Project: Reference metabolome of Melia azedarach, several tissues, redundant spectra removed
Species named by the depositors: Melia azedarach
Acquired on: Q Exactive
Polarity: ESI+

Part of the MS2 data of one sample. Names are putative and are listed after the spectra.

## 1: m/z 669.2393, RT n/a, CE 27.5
69.0344 3
69.8943 2
81.0342 2
85.0293 4 C4H5O2+
97.0289 3
127.0396 3
129.0701 5 C10H9+
131.0857 5 C10H11+
141.0701 2
157.0648 3
159.0807 10 C11H11O+
167.0710 3
187.0755 9 C12H11O2+
189.0913 5 C12H13O2+
201.0905 3
204.0782 5
219.1020 5 C13H15O3+
221.1168 3
231.1020 3
233.1172 13 C14H17O3+
249.1124 100 C14H17O4+
251.1277 6 C14H19O4+
## 2: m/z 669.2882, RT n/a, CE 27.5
55.0552 7 C4H7+
67.0551 13 C5H7+
81.0342 10 C5H5O+
81.0706 4 C6H9+
83.0498 9 C5H7O+
91.0549 6 C7H7+
105.0704 4 C8H9+
109.1015 11 C8H13+
119.0857 5 C9H11+
131.0494 5 C9H7O+
157.1014 5 C12H13+
171.1172 5 C13H15+
185.1327 6 C14H17+
213.1276 9 C15H17O+
229.1435 15 C12H21O4+
230.1470 6
267.1599 10 C15H23O4+
268.1625 8
375.1796 5 C19H28NaO6+
421.2582 7
422.2629 17 C31H34O+•
669.2877 100 C34H46NaO12+ precursor
## 3: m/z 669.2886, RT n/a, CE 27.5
55.0551 6 C4H7+
67.0551 11 C5H7+
81.0343 7 C5H5O+
83.0499 7 C5H7O+
91.0549 5 C7H7+
105.0704 4 C8H9+
109.1016 7 C8H13+
119.0860 5 C9H11+
131.0497 3 C9H7O+
157.1011 5 C12H13+
171.1172 4 C13H15+
185.1328 3 C14H17+
213.1275 7 C15H17O+
229.1436 10 C12H21O4+
230.1471 5
267.1591 9 C15H23O4+
268.1622 6
375.1771 3
421.2587 6
422.2622 11 C31H34O+•
651.2739 3
669.2877 100 C34H46NaO12+ precursor
## 4: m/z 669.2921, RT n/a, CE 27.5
67.0551 3
445.1606 3
460.1872 3
461.1956 3
475.2139 4
488.1827 3
489.1898 5
503.2078 16
504.2170 3
531.2012 10
535.2361 8 C32H31N4O4+
561.2511 25
562.2199 3
563.2291 44 C33H31N4O5+
577.2441 5
587.2279 3
605.2397 100 C35H33N4O6+
609.2699 3
619.2579 8 C36H35N4O6+
637.2654 54 C36H37N4O7+
651.2804 7
669.2930 9 C37H41N4O8+ precursor
## 5: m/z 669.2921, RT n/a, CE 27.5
196.0606 6 C9H10NO4+
210.0764 6 C10H12NO4+
239.1178 7 C15H15N2O+
249.1026 10 C16H13N2O+
253.1338 20 C16H17N2O+
277.0968 8
337.1180 17
384.1710 6 C24H22N3O2+
412.1660 30 C25H22N3O3+
444.1927 34 C26H26N3O4+
447.1785 8 C22H27N2O8+
461.2055 9
462.2054 7
475.1762 6
503.2110 7
517.2261 7
545.2184 6 C32H33O8+
549.2513 14
577.2449 90 C34H33N4O5+
605.2396 81 C35H33N4O6+
637.2657 100 C36H37N4O7+
669.2924 32 C37H41N4O8+ precursor
## 6: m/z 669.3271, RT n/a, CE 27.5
55.0551 63 C4H7+
83.0498 100 C5H7O+
91.0548 34 C7H7+
93.0704 29 C7H9+
105.0703 42 C8H9+
119.0858 38 C9H11+
131.0857 27 C10H11+
133.1013 63 C10H13+
143.0856 30 C11H11+
149.0961 26 C10H13O+
157.1013 48 C12H13+
169.1013 35 C13H13+
171.1170 62 C13H15+
183.1170 57 C14H15+
185.1325 43 C14H17+
213.1276 45 C15H17O+
377.1734 25
391.1907 34 C25H27O4+
419.1853 30 C26H27O5+
433.2006 34
451.2110 47
469.2218 27 C27H33O7+
## 7: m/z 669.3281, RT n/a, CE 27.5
55.0551 65 C4H7+
83.0499 100 C5H7O+
91.0547 19 C7H7+
105.0703 22 C8H9+
119.0861 21 C9H11+
131.0493 27 C9H7O+
133.1014 14 C10H13+
143.0855 14 C11H11+
157.1015 29 C12H13+
161.0602 15 C10H9O2+
171.1170 37 C13H15+
183.1169 29 C14H15+
185.1325 17 C14H17+
199.1119 15 C14H15O+
213.1274 22 C15H17O+
373.1794 13
401.1769 15 C26H25O4+
419.1859 20 C26H27O5+
433.2003 14
451.2118 29 C27H31O6+
469.2232 22 C27H33O7+
569.2765 18 C32H41O9+
## 8: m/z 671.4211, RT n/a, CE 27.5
55.0550 22 C4H7+
67.0551 27 C5H7+
69.0707 63 C5H9+
79.0549 17 C6H7+
81.0705 89 C6H9+
83.0861 36 C6H11+
85.0290 68 C4H5O2+
93.0705 17 C7H9+
95.0861 100 C7H11+
97.0290 16 C5H5O2+
97.1018 25 C7H13+
109.1016 69 C8H13+
111.1172 28 C8H15+
123.1171 46 C9H15+
125.1326 23 C9H17+
127.0393 19 C6H7O3+
137.1326 36 C10H17+
145.0497 33 C6H9O4+
151.1482 21 C11H19+
163.0602 19 C6H11O5+
275.2732 20 C20H35+
293.2837 47
## 9: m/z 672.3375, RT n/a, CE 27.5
55.0551 63 C4H7+
83.0498 92 C5H7O+
91.0547 32 C7H7+
105.0704 59 C8H9+
119.0858 66 C9H11+
133.1013 51 C10H13+
157.1012 62 C12H13+
161.0599 31 C10H9O2+
169.1013 42 C13H13+
171.1169 83 C13H15+
183.1169 68 C14H15+
185.1328 70 C14H17+
199.1118 33 C14H15O+
213.1272 69 C15H17O+
245.1537 38 C16H21O2+
273.1470 40
373.1806 35 C25H25O3+
391.1897 33
401.1740 39
419.1849 38
433.2012 100 C27H29O5+
451.2112 95
## 10: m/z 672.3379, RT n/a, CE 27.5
55.0552 54 C4H7+
83.0499 83 C5H7O+
91.0549 32 C7H7+
105.0704 49 C8H9+
119.0859 50 C9H11+
133.1014 48 C10H13+
147.0807 29 C10H11O+
157.1014 53 C12H13+
169.1014 33 C13H13+
171.1170 85 C13H15+
183.1170 71 C14H15+
185.1327 62 C14H17+
199.1119 33 C14H15O+
213.1273 64 C15H17O+
245.1543 30 C16H21O2+
273.1479 38
373.1801 46 C25H25O3+
401.1742 36
405.2060 36 C26H29O4+
419.1862 45 C26H27O5+
433.2015 100 C27H29O5+
451.2123 95 C27H31O6+
## 11: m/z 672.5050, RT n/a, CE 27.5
55.0551 29 C4H7+
57.0708 36 C4H9+
67.0551 51 C5H7+
71.0863 26 C5H11+
79.0549 30 C6H7+
81.0706 38 C6H9+
83.0862 20 C6H11+
91.0548 23 C7H7+
93.0705 34 C7H9+
95.0861 38 C7H11+
97.1017 23 C7H13+
109.1016 61 C8H13+
119.0858 29 C9H11+
123.0807 35 C8H11O+
137.0962 23 C9H13O+
173.0963 39 C12H13O+
289.1800 30 C18H25O3+
313.2736 100 C19H37O3+
363.2164 20 C21H31O5+
381.2271 36
601.4461 44 C37H61O6+
619.4570 84 C37H63O7+
## 12: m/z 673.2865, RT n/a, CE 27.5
225.1035 4 C14H13N2O+
225.1383 5 C15H17N2+
239.1180 6 C15H15N2O+
253.1337 28 C16H17N2O+
374.1491 5
389.1747 7
400.1656 7 C24H22N3O3+
404.1975 17 C24H26N3O3+
432.1938 6 C25H26N3O4+
437.1576 4 C20H25N2O9+
451.1766 6
492.2137 37 C27H30N3O6+
503.2095 4 C30H31O7+
507.2059 7
521.2209 6 C31H29N4O4+
539.2336 6
549.2117 9
581.2396 11 C33H33N4O6+
613.2660 42 C34H37N4O7+
623.2439 8
641.2603 100 C35H37N4O8+
673.2866 27 C36H41N4O9+ precursor
## 13: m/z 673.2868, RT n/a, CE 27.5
67.0550 12 C5H7+
81.0705 11 C6H9+
91.0549 10 C7H7+
237.1394 12 C16H17N2+
238.1470 10
253.1701 8 C17H21N2+
423.2191 9
448.1919 10 C30H26NO3+
480.2150 13 C26H30N3O6+
569.2720 15
594.2477 21 C31H36N3O9+
595.2548 86
605.2407 10 C35H33N4O6+
609.2710 52 C35H37N4O6+
611.2863 24
612.2679 11
623.2517 10 C35H35N4O7+
629.2971 98 C35H41N4O7+
631.2748 10
637.2684 18 C36H37N4O7+
655.2776 26 C36H39N4O8+
673.2872 100 C36H41N4O9+ precursor
## 14: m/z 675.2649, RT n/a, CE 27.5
71.0499 28 C4H7O+
91.0549 24 C7H7+
95.0497 28 C6H7O+
105.0704 48 C8H9+
133.0650 50 C9H9O+
143.0857 31 C11H11+
145.0647 21 C10H9O+
161.0599 100 C10H9O2+
169.1013 25 C13H13+
171.1169 27 C13H15+
185.0961 23 C13H13O+
197.0964 43 C14H13O+
199.1120 69 C14H15O+
213.0912 27 C14H13O2+
225.0909 61 C15H13O2+
257.0804 23
285.1115 21
463.1754 40 C27H27O7+
481.1853 25
567.2209 22
579.2219 29
597.2328 31 C32H37O11+
## 15: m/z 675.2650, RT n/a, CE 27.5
71.0500 37 C4H7O+
91.0549 29 C7H7+
95.0498 32 C6H7O+
105.0704 53 C8H9+
133.0650 54 C9H9O+
143.0858 30 C11H11+
156.0938 26 C12H12+•
157.1013 25 C12H13+
161.0600 100 C10H9O2+
169.1016 25 C13H13+
171.1171 26 C13H15+
185.0960 24 C13H13O+
197.0965 46 C14H13O+
199.1120 77 C14H15O+
213.0916 24 C14H13O2+
225.0913 64 C15H13O2+
241.0845 25
285.1110 28
463.1755 38 C27H27O7+
481.1852 30
579.2218 28
597.2341 31 C32H37O11+
## 16: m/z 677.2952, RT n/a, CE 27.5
91.0547 6 C7H7+
93.0705 4 C7H9+
103.0547 47 C8H7+
105.0704 7 C8H9+
107.0860 4 C8H11+
119.0858 7 C9H11+
131.0493 100 C9H7O+
131.0858 4 C10H11+
133.1014 6 C10H13+
145.1013 4 C11H13+
149.0960 5 C10H13O+
157.1016 8 C12H13+
169.1015 5 C13H13+
171.1168 10 C13H15+
183.1167 10 C14H15+
185.1326 8 C14H17+
195.1174 4 C15H15+
213.1269 8
391.1915 5 C25H27O4+
419.1850 4
433.2004 5
451.2115 7 C27H31O6+
## 17: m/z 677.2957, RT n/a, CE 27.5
91.0547 7 C7H7+
103.0547 51 C8H7+
105.0704 14 C8H9+
119.0857 12 C9H11+
131.0494 100 C9H7O+
133.1013 7 C10H13+
143.0859 7 C11H11+
157.1015 12 C12H13+
161.0599 6 C10H9O2+
169.1018 7 C13H13+
171.1171 15 C13H15+
183.1170 20 C14H15+
185.1328 16 C14H17+
199.1125 7 C14H15O+
213.1274 14 C15H17O+
245.1542 7 C16H21O2+
373.1798 9 C25H25O3+
377.1741 6
391.1889 7
419.1857 9 C26H27O5+
433.2009 13 C27H29O5+
451.2113 17 C27H31O6+
## 18: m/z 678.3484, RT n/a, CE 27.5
55.0551 52 C4H7+
83.0498 99 C5H7O+
91.0548 32 C7H7+
105.0340 53 C7H5O+
105.0704 46 C8H9+
117.0703 37 C9H9+
119.0858 52 C9H11+
131.0493 51 C9H7O+
131.0859 37 C10H11+
143.0857 28 C11H11+
157.1012 52 C12H13+
159.1170 40 C12H15+
169.1010 33 C13H13+
171.1167 50 C13H15+
177.0912 29 C11H13O2+
183.1170 100 C14H15+
185.1330 28 C14H17+
373.1784 32
405.2061 30
451.2121 34
611.2844 47
643.3105 33
## 19: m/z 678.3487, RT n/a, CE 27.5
55.0551 56 C4H7+
83.0498 81 C5H7O+
91.0550 33 C7H7+
95.0497 33 C6H7O+
103.0548 32 C8H7+
105.0340 54 C7H5O+
105.0703 54 C8H9+
117.0701 40 C9H9+
119.0859 56 C9H11+
131.0494 64 C9H7O+
131.0856 34 C10H11+
157.1017 50 C12H13+
159.1170 46 C12H15+
169.1012 32 C13H13+
171.1170 44 C13H15+
177.0910 32 C11H13O2+
183.1170 100 C14H15+
185.1326 34 C14H17+
345.1843 34
405.2058 41
611.2862 58 C34H43O10+
643.3091 42
## 20: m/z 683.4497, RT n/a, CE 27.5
57.0708 1 C4H9+
67.0552 5 C5H7+
69.0707 1 C5H9+
79.0548 3 C6H7+
81.0706 4 C6H9+
91.0548 2 C7H7+
93.0706 3 C7H9+
95.0862 3 C7H11+
105.0705 2 C8H9+
107.0860 1 C8H11+
109.1021 1 C8H13+
119.0861 1 C9H11+
121.1016 2 C9H13+
147.1172 1 C11H15+
149.1329 1 C11H17+
289.1785 1 C16H26NaO3+
317.2091 1 C18H30NaO3+
333.2053 5 C18H30NaO4+
373.2378 1 C23H33O4+
389.2303 1 C21H34NaO5+
639.4238 4 C37H60NaO7+
683.4499 100 C39H64NaO8+ precursor
## 21: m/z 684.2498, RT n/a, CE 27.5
69.0344 10 C4H5O+
81.0342 18 C5H5O+
85.0291 24 C4H5O2+
97.0290 12 C5H5O2+
100.1126 19
101.1158 10
109.0288 9 C6H5O2+
117.0703 12 C9H9+
127.0393 20 C6H7O3+
145.0501 11 C6H9O4+
145.0652 27 C10H9O+
167.0705 44 C9H11O3+
173.0600 55 C11H9O2+
190.0626 29 C11H10O3+•
205.0861 100 C12H13O3+
217.0861 37 C13H13O3+
235.0965 37 C13H15O4+
247.0969 9 C14H15O4+
265.1075 57 C14H17O5+
330.1095 14
383.1498 17 C22H23O6+
401.1599 27 C22H25O7+
## 22: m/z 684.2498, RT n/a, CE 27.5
69.0344 10 C4H5O+
81.0342 18 C5H5O+
85.0291 24 C4H5O2+
97.0290 12 C5H5O2+
100.1126 19
101.1158 10
109.0288 9 C6H5O2+
117.0703 12 C9H9+
127.0393 20 C6H7O3+
145.0501 11 C6H9O4+
145.0652 27 C10H9O+
167.0705 44 C9H11O3+
173.0600 55 C11H9O2+
190.0626 29 C11H10O3+•
205.0861 100 C12H13O3+
217.0861 37 C13H13O3+
235.0965 37 C13H15O4+
247.0969 9 C14H15O4+
265.1075 57 C14H17O5+
330.1095 14
383.1498 17 C22H23O6+
401.1599 27 C22H25O7+
## 23: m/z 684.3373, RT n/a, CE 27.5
55.0552 19 C4H7+
83.0499 24 C5H7O+
98.0606 32 C5H8NO+
117.0703 21 C9H9+
119.0859 24 C9H11+
126.0552 100 C6H8NO2+
143.0859 20 C11H11+
157.1013 24 C12H13+
171.1171 41 C13H15+
183.1171 25 C14H15+
185.1325 32 C14H17+
188.1073 22 C12H14NO+
199.1122 22 C14H15O+
206.1180 35 C12H16NO2+
213.1274 48 C15H17O+
428.2234 24 C28H30NO3+
446.2328 29 C28H32NO4+
506.2551 25 C30H36NO6+
566.2746 22
652.3124 46 C36H46NO10+
666.3270 28 C37H48NO10+
684.3381 88 C37H50NO11+ precursor
## 24: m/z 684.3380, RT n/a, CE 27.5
55.0551 27 C4H7+
83.0499 37 C5H7O+
91.0547 7 C7H7+
105.0703 8 C8H9+
117.0703 7 C9H9+
119.0860 10 C9H11+
126.0552 14 C6H8NO2+
131.0858 9 C10H11+
133.1015 8 C10H13+
145.1014 9 C11H13+
157.1014 10 C12H13+
171.1172 14 C13H15+
183.1174 9 C14H15+
185.1331 9 C14H17+
188.1070 8 C12H14NO+
206.1181 16 C12H16NO2+
213.1275 11 C15H17O+
446.2330 8 C28H32NO4+
464.2437 7 C28H34NO5+
584.2855 13 C32H42NO9+
666.3287 10 C37H48NO10+
684.3371 100 C37H50NO11+ precursor
## 25: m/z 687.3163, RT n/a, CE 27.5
91.0549 7 C7H7+
93.0705 4 C7H9+
103.0547 41 C8H7+
105.0705 5 C8H9+
117.0703 4 C9H9+
119.0860 7 C9H11+
131.0493 100 C9H7O+
131.0855 5 C10H11+
133.1014 5 C10H13+
147.0805 15 C10H11O+
157.1016 6 C12H13+
159.0809 9 C11H11O+
161.0966 9 C11H13O+
171.1170 10 C13H15+
173.0964 4 C12H13O+
183.1170 6 C14H15+
185.1326 7 C14H17+
213.1275 8 C15H17O+
245.1539 7 C16H21O2+
273.1490 5 C17H21O3+
401.2114 4 C27H29O3+
419.2227 6 C27H31O4+

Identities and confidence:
1 (669.2393): Composition C31H41O16+; not identified further.
2 (669.2882): C34H46NaO12+; most likely C34H46O12 as [M+Na]+. No structure assigned.
3 (669.2886): C34H46NaO12+; most likely C34H46O12 as [M+Na]+. No structure assigned.
4 (669.2921): C37H41N4O8+; most likely C37H40N4O8 as [M+H]+. No structure assigned. Class: Tetrapyrroles and derivatives.
Chance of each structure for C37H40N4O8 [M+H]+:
CCC1=C(C)c2cc3nc(c(CC(=O)O)c4[nH]c(cc5[nH]c(cc1n2)c(C(=O)OC)c5CC)c(C)c4C(=O)OC)C(CCC(=O)OC)=C3C (0.11)
COC(=O)CCC1c2nc(cc3[nH]c(cc4nc(cc5[nH]c6c(c5C)C(=O)C(C(=O)OC)c26)C(CC(=O)OC)C4C)c(C(C)=O)c3C)C1C (in silico) (0.05)
something else (0.84)
5 (669.2921): C37H41N4O8+; most likely C37H40N4O8 as [M+H]+. No structure assigned. Class: Tetrapyrroles and derivatives.
6 (669.3271): Composition C37H49O11+; not identified further.
7 (669.3281): Composition C37H49O11+; not identified further.
8 (671.4211): C32H63O14+; most likely C32H62O14 as [M+H]+. No structure assigned.
9 (672.3375): C36H50NO11+; most likely C36H46O11 as [M+NH4]+. No structure assigned.
10 (672.3379): C36H50NO11+; most likely C36H46O11 as [M+NH4]+. No structure assigned.
11 (672.5050): C37H70NO9+; most likely C37H66O9 as [M+NH4]+. No structure assigned. Class: Fatty Acyls.
12 (673.2865): C36H41N4O9+; most likely C36H40N4O9 as [M+H]+. No structure assigned. Class: Tetrapyrroles and derivatives.
13 (673.2868): C36H41N4O9+; most likely C36H40N4O9 as [M+H]+. No structure assigned. Class: Tetrapyrroles and derivatives.
14 (675.2649): C34H43O14+; most likely C34H42O14 as [M+H]+. No structure assigned.
15 (675.2650): C34H43O14+; most likely C34H42O14 as [M+H]+. No structure assigned.
16 (677.2952): Composition C38H45O11+; not identified further. Class: Prenol lipids.
17 (677.2957): Composition C38H45O11+; not identified further. Class: Prenol lipids.
18 (678.3484): C35H52NO12+; most likely C35H48O12 as [M+NH4]+. No structure assigned.
19 (678.3487): C35H52NO12+; most likely C35H48O12 as [M+NH4]+. No structure assigned.
20 (683.4497): C39H64NaO8+; most likely C39H64O8 as [M+Na]+. No structure assigned.
21 (684.2498): C31H42NO16+; most likely C31H38O16 as [M+NH4]+. No structure assigned. Class: Lignan glycosides.
Chance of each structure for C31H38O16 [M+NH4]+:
COc1cc(C2OCC3C(c4cc(OC)c(OC5OC(COC(=O)CC(=O)O)C(O)C(O)C5O)c(OC)c4)OCC23)cc(OC)c1O (in silico) (0.21)
something else (0.79)
22 (684.2498): C31H42NO16+; most likely C31H38O16 as [M+NH4]+. No structure assigned. Class: Lignan glycosides.
Chance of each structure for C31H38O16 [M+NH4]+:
COc1cc(C2OCC3C(c4cc(OC)c(OC5OC(COC(=O)CC(=O)O)C(O)C(O)C5O)c(OC)c4)OCC23)cc(OC)c1O (in silico) (0.21)
something else (0.79)
23 (684.3373): Composition C37H50NO11+; not identified further.
24 (684.3380): Composition C37H50NO11+; not identified further.
25 (687.3163): Composition C40H47O10+; not identified further. Class: Prenol lipids.
